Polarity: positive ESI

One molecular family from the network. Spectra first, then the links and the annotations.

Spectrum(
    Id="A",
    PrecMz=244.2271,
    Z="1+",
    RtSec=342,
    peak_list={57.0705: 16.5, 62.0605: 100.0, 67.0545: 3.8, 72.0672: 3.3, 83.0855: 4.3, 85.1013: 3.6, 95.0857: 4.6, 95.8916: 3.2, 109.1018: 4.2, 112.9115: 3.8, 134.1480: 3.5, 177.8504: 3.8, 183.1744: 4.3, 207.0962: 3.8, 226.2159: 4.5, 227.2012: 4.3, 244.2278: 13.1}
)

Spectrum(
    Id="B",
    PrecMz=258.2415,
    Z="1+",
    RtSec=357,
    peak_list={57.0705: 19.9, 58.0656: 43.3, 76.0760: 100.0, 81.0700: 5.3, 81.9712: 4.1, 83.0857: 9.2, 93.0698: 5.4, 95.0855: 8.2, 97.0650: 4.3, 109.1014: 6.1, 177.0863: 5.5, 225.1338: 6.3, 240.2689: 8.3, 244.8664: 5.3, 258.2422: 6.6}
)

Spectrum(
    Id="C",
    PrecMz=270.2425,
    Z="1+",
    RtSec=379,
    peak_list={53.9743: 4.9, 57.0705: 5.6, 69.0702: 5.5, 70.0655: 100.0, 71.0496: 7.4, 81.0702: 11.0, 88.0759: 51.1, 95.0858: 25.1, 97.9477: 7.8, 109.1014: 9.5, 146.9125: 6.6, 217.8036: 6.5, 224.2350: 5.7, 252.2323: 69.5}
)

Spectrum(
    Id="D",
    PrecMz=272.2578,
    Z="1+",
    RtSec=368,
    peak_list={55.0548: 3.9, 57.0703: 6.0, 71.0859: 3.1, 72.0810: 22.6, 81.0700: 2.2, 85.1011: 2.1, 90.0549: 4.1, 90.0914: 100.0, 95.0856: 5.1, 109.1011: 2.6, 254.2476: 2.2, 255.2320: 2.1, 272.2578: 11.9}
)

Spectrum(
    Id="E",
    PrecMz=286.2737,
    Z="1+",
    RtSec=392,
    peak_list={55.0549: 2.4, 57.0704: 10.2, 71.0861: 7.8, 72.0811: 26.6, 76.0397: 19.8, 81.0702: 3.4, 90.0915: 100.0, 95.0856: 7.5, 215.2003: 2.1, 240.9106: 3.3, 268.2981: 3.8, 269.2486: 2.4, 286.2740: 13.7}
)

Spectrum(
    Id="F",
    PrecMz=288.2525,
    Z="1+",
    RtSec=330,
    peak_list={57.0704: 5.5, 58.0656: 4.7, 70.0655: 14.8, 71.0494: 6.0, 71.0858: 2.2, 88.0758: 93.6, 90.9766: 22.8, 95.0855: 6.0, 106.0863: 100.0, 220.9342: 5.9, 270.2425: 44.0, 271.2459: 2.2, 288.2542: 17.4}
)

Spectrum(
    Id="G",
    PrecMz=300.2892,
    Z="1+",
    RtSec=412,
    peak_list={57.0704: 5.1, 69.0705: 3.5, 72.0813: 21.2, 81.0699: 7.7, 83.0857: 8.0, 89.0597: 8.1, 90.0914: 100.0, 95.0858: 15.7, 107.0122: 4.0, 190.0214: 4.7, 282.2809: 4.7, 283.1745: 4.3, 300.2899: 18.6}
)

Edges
F - D: 15.9947 (+O)
F - C: 18.0100 (+H2O)
G - D: 28.0314 (+C2H4)
E - D: 14.0159 (+CH2)
D - B: 14.0163 (+CH2)
D - A: 28.0307 (+C2H4)

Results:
F: Formula C16H33NO3, ion [M+H]+. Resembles Lauryl diethanolamide (CCCCCCCCCCCC(=O)N(CCO)CCO) but not peak for peak; possibly an isomer. Chain isomers are possible.
D: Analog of Lauric isopropanolamide (CCCCCCCCCCCC(=O)NCC(C)O); mass difference +14.0157, +CH2. Formula C16H33NO2, [M+H]+. Most simply one more CH2 (methylated form or homolog), position undetermined.
C: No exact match. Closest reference: Lauric isopropanolamide, CCCCCCCCCCCC(=O)NCC(C)O ([M+H]+ 258.2428), shifted by +12.0000 (+C). Ion C16H32NO2+, neutral C16H31NO2. The scaffold is a hypothesis.
G: Likely formula C18H37NO2 ([M+H]+, ion C18H38NO2+).
E: Ion formula probably C17H36NO2+.
B: Peaks explained: 83.0857 C6H11+, 76.0760 C3H10NO+, 58.0656 C3H8N+, 57.0705 C4H9+. Likely formula C15H31NO2 ([M+H]+, ion C15H32NO2+).
A: C14H29NO2, seen as [M+H]+. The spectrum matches N-lauroylethanolamine, CCCCCCCCCCCC(=O)NCCO (MSI level 2). Lipid shorthand: NAE 12:0. The spectrum does not place double bonds or branches.
